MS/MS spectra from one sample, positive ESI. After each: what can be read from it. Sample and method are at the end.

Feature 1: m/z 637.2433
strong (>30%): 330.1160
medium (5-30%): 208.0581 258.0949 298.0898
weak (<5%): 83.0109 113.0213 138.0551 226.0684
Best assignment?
The ion is C24H42N2NaO16+. Likely class: Organooxygen compounds. Confidence 0.96. tR 161 s.
Peak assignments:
83.0109 C2H4NaO2+
113.0213 C3H6NaO3+
208.0581 C8H11NNaO4+
258.0949 C9H17NNaO6+
298.0898 C11H17NNaO7+
330.1160 C12H21NNaO8+

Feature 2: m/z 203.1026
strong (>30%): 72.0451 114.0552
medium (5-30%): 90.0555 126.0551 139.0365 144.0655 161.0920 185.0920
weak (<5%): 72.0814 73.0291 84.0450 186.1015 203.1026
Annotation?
Ion C8H15N2O4+, likely [M+H]+ of C8H14N2O4; structure open. Likely class: Carboxylic acids and derivatives. Confidence 0.95. tR 151 s.
Peak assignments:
72.0451 C3H6NO+
90.0555 C3H8NO2+
114.0552 C5H8NO2+ (loss of C3H7NO2)
126.0551 C6H8NO2+ (loss of C2H7NO2)
144.0655 C6H10NO3+ (loss of C2H5NO)
161.0920 C6H13N2O3+ (loss of C2H2O)
185.0920 C8H13N2O3+ (loss of H2O)
203.1026 C8H15N2O4+ (precursor)
Possible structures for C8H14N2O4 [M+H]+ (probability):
3-(3-acetamidopropanoylamino)propanoic acid, CC(=O)NCCC(=O)NCCC(=O)O 48%
other 52%

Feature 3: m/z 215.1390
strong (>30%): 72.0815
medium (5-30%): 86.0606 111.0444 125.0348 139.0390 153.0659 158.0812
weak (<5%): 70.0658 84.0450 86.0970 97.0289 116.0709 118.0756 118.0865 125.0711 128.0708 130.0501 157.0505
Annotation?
Ion C10H19N2O3+, likely [M+H]+ of C10H18N2O3; structure open. Likely class: Carboxylic acids and derivatives. Confidence 0.96. tR 157 s.
Peak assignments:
72.0815 C4H10N+
86.0606 C4H8NO+
111.0444 C6H7O2+
118.0865 C5H12NO2+ (loss of C5H7NO)
153.0659 C7H9N2O2+ (loss of C3H10O)
158.0812 C7H12NO3+ (loss of C3H7N)

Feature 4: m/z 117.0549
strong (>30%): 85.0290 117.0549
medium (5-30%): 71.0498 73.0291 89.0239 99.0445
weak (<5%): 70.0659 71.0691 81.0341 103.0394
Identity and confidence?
The ion is C5H9O3+. Confidence 0.99. tR 154 s.
Peak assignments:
71.0498 C4H7O+ (loss of CH2O2)
73.0291 C3H5O2+ (loss of C2H4O)
85.0290 C4H5O2+ (loss of CH4O)
89.0239 C3H5O3+ (loss of C2H4)
99.0445 C5H7O2+ (loss of H2O)
117.0549 C5H9O3+ (precursor)

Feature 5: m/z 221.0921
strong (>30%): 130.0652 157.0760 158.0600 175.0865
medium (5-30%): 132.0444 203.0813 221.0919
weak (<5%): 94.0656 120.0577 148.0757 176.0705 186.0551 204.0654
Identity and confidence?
Ion C11H13N2O3+, likely [M+H]+ of C11H12N2O3; structure open. Likely class: Indoles and derivatives. Confidence 0.96. tR 161 s.
Peak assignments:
130.0652 C9H8N+ (loss of C2H5NO3)
132.0444 C8H6NO+ (loss of C3H7NO2)
157.0760 C10H9N2+ (loss of CH2O2 + H2O)
158.0600 C10H8NO+ (loss of CH5NO2)
175.0865 C10H11N2O+ (loss of CH2O2)
203.0813 C11H11N2O2+ (loss of H2O)
221.0919 C11H13N2O3+ (precursor)
Possible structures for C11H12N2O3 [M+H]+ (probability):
Oxindolylalanine, NC(CC1C(=O)Nc2ccccc21)C(=O)O 38%
O=C(O)C1CC2c3ccccc3NOC2N1 4%
2-(3-amino-2-oxo-3,4-dihydro-1H-quinolin-4-yl)acetic acid, NC1C(=O)Nc2ccccc2C1CC(=O)O 4%
O=C(O)C1CC2(O)c3ccccc3NC2N1 3%
other 51%

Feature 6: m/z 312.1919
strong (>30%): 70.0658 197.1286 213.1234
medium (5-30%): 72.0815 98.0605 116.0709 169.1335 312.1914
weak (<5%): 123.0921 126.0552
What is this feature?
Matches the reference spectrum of Val-pro-pro. Formula C15H25N3O4, ion [M+H]+, structure CC(C)C(N)C(=O)N1CCCC1C(=O)N1CCCC1C(=O)O. Compound class: Organic Polymers / Polypeptides. tR 167 s.
Peak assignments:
70.0658 C4H8N+ pyrrolinium (proline/pyrrolidine immonium)
72.0815 C4H10N+ valine immonium
116.0709 C5H10NO2+ (piece *N1CCCC1C(=O)O)
169.1335 C9H17N2O+ (piece *C1CCCN1C(=O)C(N)C(C)C)
197.1286 C10H17N2O2+ (piece *C(=O)C1CCCN1C(=O)C(N)C(C)C)
213.1234 C10H17N2O3+ (piece *N1CCCC1C(=O)N1CCCC1C(=O)O)
312.1914 C15H26N3O4+ (precursor)

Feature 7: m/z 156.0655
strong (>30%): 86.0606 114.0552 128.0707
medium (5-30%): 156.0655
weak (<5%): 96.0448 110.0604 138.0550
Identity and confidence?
The ion is C7H10NO3+. Confidence 1.00. tR 154 s.
Peak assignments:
86.0606 C4H8NO+ (loss of C3H2O2)
114.0552 C5H8NO2+ (loss of C2H2O)
128.0707 C6H10NO2+ (loss of CO)
138.0550 C7H8NO2+ (loss of H2O)
156.0655 C7H10NO3+ (precursor)

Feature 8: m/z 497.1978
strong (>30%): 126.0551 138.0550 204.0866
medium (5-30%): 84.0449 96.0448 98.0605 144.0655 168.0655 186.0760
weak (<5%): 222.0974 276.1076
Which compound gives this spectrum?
Level 2: (NAG)(NAM)-None | C19H32N2O13 | [M+H]+ | CC(=O)NC1C(OC2C(CO)OC(O)C(NC(C)=O)C2OC(C)C(=O)O)OC(CO)C(O)C1O. Class: Organic oxygen compounds / Organooxygen compounds. tR 162 s.
Peak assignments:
84.0449 C4H6NO+
98.0605 C5H8NO+
126.0551 C6H8NO2+
138.0550 C7H8NO2+
144.0655 C6H10NO3+
168.0655 C8H10NO3+
186.0760 C8H12NO4+
204.0866 C8H14NO5+ HexNAc oxonium
276.1076 C11H18NO7+ (piece *C1C(CO)OC(O)C(NC(C)=O)C1OC(C)C(=O)O)

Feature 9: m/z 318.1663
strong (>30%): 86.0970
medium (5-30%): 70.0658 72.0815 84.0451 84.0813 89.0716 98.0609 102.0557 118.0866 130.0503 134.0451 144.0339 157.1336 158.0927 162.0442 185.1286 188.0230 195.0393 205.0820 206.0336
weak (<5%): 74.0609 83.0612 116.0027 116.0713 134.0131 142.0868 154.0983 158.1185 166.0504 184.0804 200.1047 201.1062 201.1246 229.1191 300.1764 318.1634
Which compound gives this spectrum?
Ion C13H24N3O6+, likely [M+H]+ of C13H23N3O6; structure open. Confidence 0.93. tR 153 s.
Peak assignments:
70.0658 C4H8N+
72.0815 C4H10N+
74.0609 C3H8NO+
83.0612 C4H7N2+
84.0451 C4H6NO+
84.0813 C5H10N+
86.0970 C5H12N+
89.0716 C3H9N2O+
98.0609 C5H8NO+
102.0557 C4H8NO2+
118.0866 C5H12NO2+
130.0503 C5H8NO3+
134.0451 C4H8NO4+
142.0868 C7H12NO2+
157.1336 C8H17N2O+
158.0927 C6H12N3O2+
158.1185 C8H16NO2+
185.1286 C9H17N2O2+
205.0820 C7H13N2O5+
318.1634 C13H24N3O6+ (precursor)

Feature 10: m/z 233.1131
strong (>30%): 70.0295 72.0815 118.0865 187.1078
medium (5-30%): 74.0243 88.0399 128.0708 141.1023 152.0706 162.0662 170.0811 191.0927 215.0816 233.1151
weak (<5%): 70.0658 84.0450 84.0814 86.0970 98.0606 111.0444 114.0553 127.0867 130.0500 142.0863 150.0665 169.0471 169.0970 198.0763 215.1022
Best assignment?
Ion C9H17N2O5+, likely [M+H]+ of C9H16N2O5; structure open. Confidence 0.97. tR 156 s.
Peak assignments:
70.0295 C3H4NO+
72.0815 C4H10N+
74.0243 C2H4NO2+
84.0450 C4H6NO+
86.0970 C5H12N+
88.0399 C3H6NO2+
118.0865 C5H12NO2+
128.0708 C6H10NO2+
141.1023 C7H13N2O+ (loss of C2H4O4)
152.0706 C8H10NO2+ (loss of CH7NO3)
170.0811 C8H12NO3+ (loss of CH5NO2)
187.1078 C8H15N2O3+ (loss of CH2O2)
191.0927 C8H15O5+ (loss of CH2N2)
233.1151 C9H17N2O5+ (precursor)
Possible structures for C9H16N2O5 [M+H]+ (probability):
CC(C)C(NC(=O)CC(N)C(=O)O)C(=O)O 46%
Aspartyl-Valine, CC(C)C(NC(=O)C(N)CC(=O)O)C(=O)O 17%
other 37%

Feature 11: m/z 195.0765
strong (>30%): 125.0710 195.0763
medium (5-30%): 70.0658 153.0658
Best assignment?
The ion is C9H11N2O3+. Confidence 1.00. tR 160 s.
Peak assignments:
70.0658 C4H8N+
125.0710 C6H9N2O+ (loss of C3H2O2)
153.0658 C7H9N2O2+ (loss of C2H2O)
195.0763 C9H11N2O3+ (precursor)

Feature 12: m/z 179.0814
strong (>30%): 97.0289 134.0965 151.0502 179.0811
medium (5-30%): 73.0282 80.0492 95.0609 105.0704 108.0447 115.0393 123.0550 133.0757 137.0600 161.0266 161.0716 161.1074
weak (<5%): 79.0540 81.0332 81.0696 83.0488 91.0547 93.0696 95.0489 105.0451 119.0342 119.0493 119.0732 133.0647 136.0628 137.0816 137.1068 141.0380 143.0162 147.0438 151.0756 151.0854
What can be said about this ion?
The ion is C9H11N2O2+. Confidence 0.98. tR 165 s.
Peak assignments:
73.0282 C3H5O2+
79.0540 C6H7+
80.0492 C5H6N+ (loss of C4H5NO2)
91.0547 C7H7+ (loss of C2H4N2O2)
95.0609 C5H7N2+ (loss of C4H4O2)
97.0289 C5H5O2+ (loss of C4H6N2)
105.0704 C8H9+ (loss of CH2N2O2)
108.0447 C6H6NO+ (loss of C3H5NO)
123.0550 C6H7N2O+ (loss of C3H4O)
133.0757 C8H9N2+ (loss of CH2O2)
137.0600 C8H9O2+ (loss of CH2N2)
151.0502 C7H7N2O2+ (loss of C2H4)
161.0716 C9H9N2O+ (loss of H2O)
179.0811 C9H11N2O2+ (precursor)

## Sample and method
Source given for the study: Streptomyces
Instrument: Q Exactive
Extract: methanol
Genotype: wild type
Project: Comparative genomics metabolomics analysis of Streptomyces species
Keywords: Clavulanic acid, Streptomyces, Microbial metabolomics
